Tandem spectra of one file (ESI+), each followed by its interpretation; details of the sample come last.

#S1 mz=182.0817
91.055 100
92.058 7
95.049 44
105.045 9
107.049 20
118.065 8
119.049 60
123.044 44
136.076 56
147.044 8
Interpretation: Putatively Tyrosine (C9H11NO3, [M+H]+): NC(Cc1ccc(O)cc1)C(=O)O. Belongs to Organic acids and derivatives / Carboxylic acids and derivatives. Retention time: 0.6 min.
Peak assignments: 91.055: C7H7+ benzyl/tropylium | 95.049: C6H7O+ from *c1ccc(O)cc1 | 107.049: C7H7O+ hydroxybenzyl | 118.065: C8H8N+ (loss of CH2O2 + H2O) | 119.049: C8H7O+ (loss of CH5NO2) | 123.044: C7H7O2+ (loss of C2H5NO) | 136.076: C8H10NO+ tyrosine immonium | 147.044: C9H7O2+ (loss of H2O + NH3)

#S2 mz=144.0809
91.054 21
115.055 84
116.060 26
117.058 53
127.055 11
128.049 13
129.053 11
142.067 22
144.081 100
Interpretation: The ion is C10H10N+. Class: Indoles and derivatives. Retention time: 2.1 min.
Peak assignments: 91.054: C7H7+ (loss of C3H3N) | 115.055: C9H7+ (loss of CH3N) | 117.058: C8H7N+• | 127.055: C10H7+ (loss of NH3) | 144.081: C10H10N+ precursor

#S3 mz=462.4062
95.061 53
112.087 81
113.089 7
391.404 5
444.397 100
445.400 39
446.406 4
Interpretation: C28H52N3O2+; most likely C28H51N3O2 as [M+H]+. No structure assigned. Class: Fatty Acyls. Retention time: 6.8 min.
Peak assignments: 95.061: C5H7N2+ | 112.087: C5H10N3+ | 391.404: C26H51N2+ (loss of C2HNO2) | 444.397: C28H50N3O+ (loss of H2O)

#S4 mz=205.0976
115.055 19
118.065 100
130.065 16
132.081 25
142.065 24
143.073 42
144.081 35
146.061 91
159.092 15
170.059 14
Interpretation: Putatively Tryptophan (C11H12N2O2, [M+H]+): NC(Cc1c[nH]c2ccccc12)C(=O)O. Compound class: Indoles and derivatives. Retention time: 1.7 min.
Peak assignments: 115.055: C9H7+ (loss of C2H6N2O2) | 118.065: C8H8N+ from *c1c[nH]c2ccccc12 | 130.065: C9H8N+ indolylmethyl (quinolinium) | 132.081: C9H10N+ from *Cc1c[nH]c2ccccc12 | 142.065: C10H8N+ (loss of CH5NO2) | 143.073: C10H9N+• | 144.081: C10H10N+ (loss of CH3NO2) | 146.061: C9H8NO+ (loss of C2H5NO) | 159.092: C10H11N2+ tryptophan immonium | 170.059: C11H8NO+ (loss of H2O + NH3)

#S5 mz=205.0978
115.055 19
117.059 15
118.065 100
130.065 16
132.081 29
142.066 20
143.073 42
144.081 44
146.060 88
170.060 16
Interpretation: Tryptophan, C11H12N2O2, [M+H]+, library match (level 2). SMILES NC(Cc1c[nH]c2ccccc12)C(=O)O. Compound class: Indoles and derivatives. Retention time: 1.8 min.
Peak assignments: 115.055: C9H7+ (loss of C2H6N2O2) | 118.065: C8H8N+ from *c1c[nH]c2ccccc12 | 130.065: C9H8N+ indolylmethyl (quinolinium) | 132.081: C9H10N+ from *Cc1c[nH]c2ccccc12 | 142.066: C10H8N+ (loss of CH5NO2) | 143.073: C10H9N+• | 144.081: C10H10N+ (loss of CH3NO2) | 146.060: C9H8NO+ (loss of C2H5NO) | 170.060: C11H8NO+ (loss of H2O + NH3)

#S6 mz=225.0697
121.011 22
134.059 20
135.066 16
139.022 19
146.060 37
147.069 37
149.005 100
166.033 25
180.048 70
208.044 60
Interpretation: C10H13N2O2S+; most likely C10H12N2O2S as [M+H]+. No structure assigned. Retention time: 1.5 min.
Peak assignments: 121.011: C7H5S+ | 139.022: C7H7OS+ (loss of C3H6N2O) | 146.060: C9H8NO+ (loss of CH5NOS) | 147.069: C9H9NO+• | 149.005: C8H5OS+ (loss of C2H8N2O) | 166.033: C8H8NOS+ (loss of C2H5NO) | 180.048: C9H10NOS+ (loss of CH3NO) | 208.044: C10H10NO2S+ (loss of NH3)
Chance of each structure for C10H12N2O2S [M+H]+: NCCc1cc(O)c2c(c1)SCC(=O)N2 (in silico), p=0.06 | NCCc1cc(O)c2c(c1)SC(=O)CN2 (in silico), p=0.04 | NCCc1ccc(O)c2c1SC(C=O)N2, p=0.03 | NCCc1ccc(O)c2c1SCC(=O)N2 (in silico), p=0.03 | none of these, p=0.84

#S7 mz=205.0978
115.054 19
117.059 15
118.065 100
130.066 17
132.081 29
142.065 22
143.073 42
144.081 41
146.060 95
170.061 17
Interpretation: Tryptophan, C11H12N2O2, [M+H]+, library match (level 2). SMILES NC(Cc1c[nH]c2ccccc12)C(=O)O. Compound class: Organoheterocyclic compounds / Indoles and derivatives. Retention time: 1.7 min.
Peak assignments: 115.054: C9H7+ (loss of C2H6N2O2) | 118.065: C8H8N+ from *c1c[nH]c2ccccc12 | 130.066: C9H8N+ indolylmethyl (quinolinium) | 132.081: C9H10N+ from *Cc1c[nH]c2ccccc12 | 142.065: C10H8N+ (loss of CH5NO2) | 143.073: C10H9N+• | 144.081: C10H10N+ (loss of CH3NO2) | 146.060: C9H8NO+ (loss of C2H5NO) | 170.061: C11H8NO+ (loss of H2O + NH3)

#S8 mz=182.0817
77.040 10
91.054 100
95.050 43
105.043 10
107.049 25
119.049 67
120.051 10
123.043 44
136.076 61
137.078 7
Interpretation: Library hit: Tyrosine; C9H11NO3; [M+H]+; NC(Cc1ccc(O)cc1)C(=O)O. Compound class: Carboxylic acids and derivatives. Retention time: 0.5 min.
Peak assignments: 91.054: C7H7+ benzyl/tropylium | 95.050: C6H7O+ from *c1ccc(O)cc1 | 107.049: C7H7O+ hydroxybenzyl | 119.049: C8H7O+ (loss of CH5NO2) | 123.043: C7H7O2+ (loss of C2H5NO) | 136.076: C8H10NO+ tyrosine immonium

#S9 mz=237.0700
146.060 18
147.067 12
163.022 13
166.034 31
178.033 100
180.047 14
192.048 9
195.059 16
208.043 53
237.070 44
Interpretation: C11H13N2O2S+; most likely C11H12N2O2S as [M+H]+. No structure assigned. Retention time: 2.0 min.
Peak assignments: 146.060: C9H8NO+ (loss of C2H5NOS) | 163.022: C9H7OS+ (loss of C2H6N2O) | 178.033: C9H8NOS+ (loss of C2H5NO) | 180.047: C9H10NOS+ (loss of C2H3NO) | 192.048: C10H10NOS+ (loss of CH3NO) | 195.059: C9H11N2OS+ (loss of C2H2O) | 208.043: C10H10NO2S+ (loss of CH3N) | 237.070: C11H13N2O2S+ precursor

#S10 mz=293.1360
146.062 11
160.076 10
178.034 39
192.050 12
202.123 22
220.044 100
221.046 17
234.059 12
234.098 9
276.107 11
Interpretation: Not annotated. Retention time: 3.7 min.

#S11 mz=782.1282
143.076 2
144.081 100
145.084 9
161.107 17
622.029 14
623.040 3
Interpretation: No confident match or formula. Retention time: 2.3 min.

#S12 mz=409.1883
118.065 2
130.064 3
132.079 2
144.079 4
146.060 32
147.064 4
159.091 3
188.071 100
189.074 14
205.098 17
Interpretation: The ion is C22H25N4O4+. Class: Indoles and derivatives. Retention time: 1.7 min.
Peak assignments: 146.060: C9H8NO+ | 188.071: C11H10NO2+ | 205.098: C11H13N2O2+
Chance of each structure for C11H12N2O2 [2M+H]+: Tryptophan, NC(Cc1c[nH]c2ccccc12)C(=O)O, p=0.30 | none of these, p=0.70

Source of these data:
Instrument: maXis
Sample metadata: run type: standard; method: LC-MS/MS positive mode, maXis Q-ToF; material: synthetic N-acyl amide mixture from C23:1 fatty acid
Title: Synthetic mixtures of acyl amides
